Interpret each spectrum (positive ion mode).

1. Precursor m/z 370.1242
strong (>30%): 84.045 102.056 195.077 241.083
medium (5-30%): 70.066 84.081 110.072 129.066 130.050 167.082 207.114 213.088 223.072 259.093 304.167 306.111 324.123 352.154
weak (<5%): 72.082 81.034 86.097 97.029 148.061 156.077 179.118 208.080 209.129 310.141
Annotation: The ion is C15H20N3O8+. tR 308 s.
Annotated peaks: m/z 259.093 C10H15N2O6+; m/z 241.083 C10H13N2O5+; m/z 223.072 C10H11N2O4+; m/z 213.088 C9H13N2O4+; m/z 209.129 C11H17N2O2+; m/z 207.114 C11H15N2O2+; m/z 195.077 C9H11N2O3+; m/z 179.118 C10H15N2O+; m/z 167.082 C8H11N2O2+; m/z 156.077 C6H10N3O2+; m/z 130.050 C5H8NO3+; m/z 129.066 C5H9N2O2+; m/z 110.072 C5H8N3+; m/z 102.056 C4H8NO2+; m/z 97.029 C5H5O2+; m/z 86.097 C5H12N+; m/z 84.081 C5H10N+; m/z 84.045 C4H6NO+; m/z 81.034 C5H5O+; m/z 70.066 C4H8N+

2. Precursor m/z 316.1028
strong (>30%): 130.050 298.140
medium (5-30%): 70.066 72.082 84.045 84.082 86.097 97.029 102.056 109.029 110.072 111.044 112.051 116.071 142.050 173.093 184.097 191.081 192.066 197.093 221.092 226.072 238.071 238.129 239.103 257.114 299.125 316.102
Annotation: The ion is C13H18NO8+. This ion alone may not settle the call. tR 311 s.
Annotated peaks: m/z 316.102 precursor; m/z 238.071 C11H12NO5+; m/z 226.072 C10H12NO5+; m/z 192.066 C10H10NO3+; m/z 184.097 C9H14NO3+; m/z 142.050 C6H8NO3+; m/z 130.050 C5H8NO3+; m/z 116.071 C5H10NO2+; m/z 111.044 C6H7O2+; m/z 109.029 C6H5O2+; m/z 102.056 C4H8NO2+; m/z 97.029 C5H5O2+; m/z 86.097 C5H12N+; m/z 84.082 C5H10N+; m/z 84.045 C4H6NO+; m/z 72.082 C4H10N+; m/z 70.066 C4H8N+

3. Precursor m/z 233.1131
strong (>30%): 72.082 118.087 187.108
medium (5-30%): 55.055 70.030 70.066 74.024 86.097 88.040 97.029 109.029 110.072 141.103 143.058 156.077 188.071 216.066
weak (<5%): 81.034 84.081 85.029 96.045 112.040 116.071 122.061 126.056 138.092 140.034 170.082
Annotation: Ion C9H17N2O5+, likely [M+H]+ of C9H16N2O5; structure open. tR 306 s.
Annotated peaks: m/z 187.108 C8H15N2O3+; m/z 170.082 C8H12NO3+; m/z 141.103 C7H13N2O+; m/z 122.061 C7H8NO+; m/z 118.087 C5H12NO2+; m/z 109.029 C6H5O2+; m/z 97.029 C5H5O2+; m/z 88.040 C3H6NO2+; m/z 86.097 C5H12N+; m/z 74.024 C2H4NO2+; m/z 72.082 C4H10N+; m/z 70.066 C4H8N+; m/z 70.030 C3H4NO+; m/z 55.055 C4H7+
Chance of each structure for C9H16N2O5 [M+H]+: CC(C)C(NC(=O)CC(N)C(=O)O)C(=O)O, p=0.46; Aspartyl-Valine, CC(C)C(NC(=O)C(N)CC(=O)O)C(=O)O, p=0.17; something else, p=0.37

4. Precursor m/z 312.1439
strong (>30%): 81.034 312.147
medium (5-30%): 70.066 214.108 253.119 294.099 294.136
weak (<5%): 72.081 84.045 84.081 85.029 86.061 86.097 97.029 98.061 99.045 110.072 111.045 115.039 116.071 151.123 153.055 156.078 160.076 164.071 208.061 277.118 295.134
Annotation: Formula only (level 4): ion C15H22NO6+; adduct uncertain. tR 309 s.
Annotated peaks: m/z 312.147 precursor; m/z 294.136 C15H20NO5+; m/z 214.108 C10H16NO4+; m/z 208.061 C10H10NO4+; m/z 164.071 C9H10NO2+; m/z 160.076 C10H10NO+; m/z 116.071 C5H10NO2+; m/z 115.039 C5H7O3+; m/z 111.045 C6H7O2+; m/z 99.045 C5H7O2+; m/z 98.061 C5H8NO+; m/z 97.029 C5H5O2+; m/z 86.097 C5H12N+; m/z 85.029 C4H5O2+; m/z 84.081 C5H10N+; m/z 84.045 C4H6NO+; m/z 81.034 C5H5O+; m/z 72.081 C4H10N+; m/z 70.066 C4H8N+

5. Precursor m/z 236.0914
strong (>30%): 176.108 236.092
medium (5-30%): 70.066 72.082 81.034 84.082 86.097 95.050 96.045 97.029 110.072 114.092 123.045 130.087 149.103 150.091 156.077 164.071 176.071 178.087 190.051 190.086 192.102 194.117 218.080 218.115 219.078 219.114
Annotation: The ion is C12H14NO4+. tR 311 s.
Annotated peaks: m/z 236.092 precursor; m/z 192.102 C11H14NO2+; m/z 190.051 C10H8NO3+; m/z 178.087 C10H12NO2+; m/z 176.071 C10H10NO2+; m/z 164.071 C9H10NO2+; m/z 150.091 C9H12NO+; m/z 123.045 C7H7O2+; m/z 97.029 C5H5O2+; m/z 96.045 C5H6NO+; m/z 95.050 C6H7O+; m/z 84.082 C5H10N+; m/z 81.034 C5H5O+; m/z 72.082 C4H10N+; m/z 70.066 C4H8N+

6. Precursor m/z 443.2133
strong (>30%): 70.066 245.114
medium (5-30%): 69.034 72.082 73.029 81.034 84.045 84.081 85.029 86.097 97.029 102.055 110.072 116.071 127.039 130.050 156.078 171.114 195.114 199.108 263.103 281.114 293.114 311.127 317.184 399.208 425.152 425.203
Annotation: Ion C19H31N4O8+, likely [M+H]+ of C19H30N4O8; structure open. Class: Polypeptides. tR 309 s.
Annotated peaks: m/z 317.184 C13H25N4O5+; m/z 293.114 C14H17N2O5+; m/z 281.114 C13H17N2O5+; m/z 245.114 C10H17N2O5+; m/z 199.108 C9H15N2O3+; m/z 195.114 C10H15N2O2+; m/z 171.114 C8H15N2O2+; m/z 156.078 C6H10N3O2+; m/z 130.050 C5H8NO3+; m/z 127.039 C6H7O3+; m/z 116.071 C5H10NO2+; m/z 110.072 C5H8N3+; m/z 102.055 C4H8NO2+; m/z 97.029 C5H5O2+; m/z 86.097 C5H12N+; m/z 85.029 C4H5O2+; m/z 84.081 C5H10N+; m/z 84.045 C4H6NO+; m/z 81.034 C5H5O+; m/z 73.029 C3H5O2+; m/z 72.082 C4H10N+; m/z 70.066 C4H8N+; m/z 69.034 C4H5O+

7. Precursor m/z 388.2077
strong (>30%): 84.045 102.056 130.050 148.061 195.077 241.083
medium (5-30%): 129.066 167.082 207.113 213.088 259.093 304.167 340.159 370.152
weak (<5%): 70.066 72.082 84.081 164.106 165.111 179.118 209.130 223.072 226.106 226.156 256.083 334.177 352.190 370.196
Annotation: Ion C17H30N3O7+, likely [M+H]+ of C17H29N3O7; structure open. tR 311 s.
Annotated peaks: m/z 334.177 C17H24N3O4+; m/z 304.167 C16H22N3O3+; m/z 259.093 C10H15N2O6+; m/z 241.083 C10H13N2O5+; m/z 213.088 C9H13N2O4+; m/z 207.113 C11H15N2O2+; m/z 195.077 C9H11N2O3+; m/z 179.118 C10H15N2O+; m/z 167.082 C8H11N2O2+; m/z 148.061 C5H10NO4+; m/z 130.050 C5H8NO3+; m/z 129.066 C5H9N2O2+; m/z 102.056 C4H8NO2+; m/z 84.045 C4H6NO+; m/z 70.066 C4H8N+

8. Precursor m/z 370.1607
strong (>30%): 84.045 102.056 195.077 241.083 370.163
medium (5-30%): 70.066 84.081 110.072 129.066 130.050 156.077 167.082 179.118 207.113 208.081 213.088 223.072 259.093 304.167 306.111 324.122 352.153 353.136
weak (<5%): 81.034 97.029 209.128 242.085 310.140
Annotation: The ion is C16H24N3O7+. tR 308 s.
Annotated peaks: m/z 370.163 precursor; m/z 353.136 C16H21N2O7+; m/z 352.153 C16H22N3O6+; m/z 259.093 C10H15N2O6+; m/z 241.083 C10H13N2O5+; m/z 223.072 C10H11N2O4+; m/z 213.088 C9H13N2O4+; m/z 207.113 C11H15N2O2+; m/z 195.077 C9H11N2O3+; m/z 179.118 C10H15N2O+; m/z 167.082 C8H11N2O2+; m/z 156.077 C6H10N3O2+; m/z 130.050 C5H8NO3+; m/z 129.066 C5H9N2O2+; m/z 110.072 C5H8N3+; m/z 102.056 C4H8NO2+; m/z 97.029 C5H5O2+; m/z 84.081 C5H10N+; m/z 84.045 C4H6NO+; m/z 81.034 C5H5O+; m/z 70.066 C4H8N+

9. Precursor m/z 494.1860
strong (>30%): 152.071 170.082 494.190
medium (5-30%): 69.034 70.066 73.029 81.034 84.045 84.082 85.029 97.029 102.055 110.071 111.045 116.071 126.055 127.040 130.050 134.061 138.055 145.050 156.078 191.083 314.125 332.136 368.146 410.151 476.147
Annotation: Ion C20H32NO13+, likely [M+H]+ of C20H31NO13; structure open. tR 307 s.
Annotated peaks: m/z 494.190 precursor; m/z 332.136 C14H22NO8+; m/z 314.125 C14H20NO7+; m/z 170.082 C8H12NO3+; m/z 152.071 C8H10NO2+; m/z 145.050 C6H9O4+; m/z 138.055 C7H8NO2+; m/z 134.061 C8H8NO+; m/z 130.050 C5H8NO3+; m/z 127.040 C6H7O3+; m/z 126.055 C6H8NO2+; m/z 116.071 C5H10NO2+; m/z 111.045 C6H7O2+; m/z 102.055 C4H8NO2+; m/z 97.029 C5H5O2+; m/z 85.029 C4H5O2+; m/z 84.082 C5H10N+; m/z 84.045 C4H6NO+; m/z 81.034 C5H5O+; m/z 73.029 C3H5O2+; m/z 70.066 C4H8N+; m/z 69.034 C4H5O+

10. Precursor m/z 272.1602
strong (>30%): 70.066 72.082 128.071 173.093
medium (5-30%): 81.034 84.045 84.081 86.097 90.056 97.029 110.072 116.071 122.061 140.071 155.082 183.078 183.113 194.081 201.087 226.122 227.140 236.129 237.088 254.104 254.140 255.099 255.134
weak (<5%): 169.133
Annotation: Unknown. tR 307 s.

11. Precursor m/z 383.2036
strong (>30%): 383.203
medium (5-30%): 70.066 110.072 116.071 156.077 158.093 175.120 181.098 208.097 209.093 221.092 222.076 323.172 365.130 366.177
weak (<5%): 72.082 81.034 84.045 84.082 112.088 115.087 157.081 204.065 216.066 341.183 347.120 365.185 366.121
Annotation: Ion C16H27N6O5+, likely [M+H]+ of C16H26N6O5; structure open. tR 310 s.
Annotated peaks: m/z 383.203 precursor; m/z 341.183 C15H25N4O5+; m/z 323.172 C15H23N4O4+; m/z 222.076 C11H12NO4+; m/z 221.092 C11H13N2O3+; m/z 209.093 C10H13N2O3+; m/z 208.097 C9H12N4O2+•; m/z 204.065 C9H8N4O2+•; m/z 181.098 C9H13N2O2+; m/z 175.120 C6H15N4O2+; m/z 158.093 C6H12N3O2+; m/z 156.077 C6H10N3O2+; m/z 116.071 C5H10NO2+; m/z 115.087 C5H11N2O+; m/z 112.088 C5H10N3+; m/z 110.072 C5H8N3+; m/z 84.082 C5H10N+; m/z 84.045 C4H6NO+; m/z 81.034 C5H5O+; m/z 72.082 C4H10N+; m/z 70.066 C4H8N+

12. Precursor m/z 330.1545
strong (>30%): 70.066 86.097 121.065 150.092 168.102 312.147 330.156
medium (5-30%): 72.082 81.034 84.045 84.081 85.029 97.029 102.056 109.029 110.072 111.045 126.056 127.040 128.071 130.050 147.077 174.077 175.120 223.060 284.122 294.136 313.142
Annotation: The ion is C15H24NO7+. tR 306 s.
Annotated peaks: m/z 330.156 precursor; m/z 312.147 C15H22NO6+; m/z 174.077 C7H12NO4+; m/z 168.102 C9H14NO2+; m/z 150.092 C9H12NO+; m/z 130.050 C5H8NO3+; m/z 128.071 C6H10NO2+; m/z 127.040 C6H7O3+; m/z 126.056 C6H8NO2+; m/z 121.065 C8H9O+; m/z 111.045 C6H7O2+; m/z 109.029 C6H5O2+; m/z 102.056 C4H8NO2+; m/z 97.029 C5H5O2+; m/z 86.097 C5H12N+; m/z 85.029 C4H5O2+; m/z 84.081 C5H10N+; m/z 84.045 C4H6NO+; m/z 81.034 C5H5O+; m/z 72.082 C4H10N+; m/z 70.066 C4H8N+

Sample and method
Source given for the study: cereal vinegar sediment (food)
Instrument: Q Exactive HF-X
Sample: method: positive mode, HSS T3, Q Exactive HF-X; material: cereal vinegar sediment; extract: 80% methanol
Project: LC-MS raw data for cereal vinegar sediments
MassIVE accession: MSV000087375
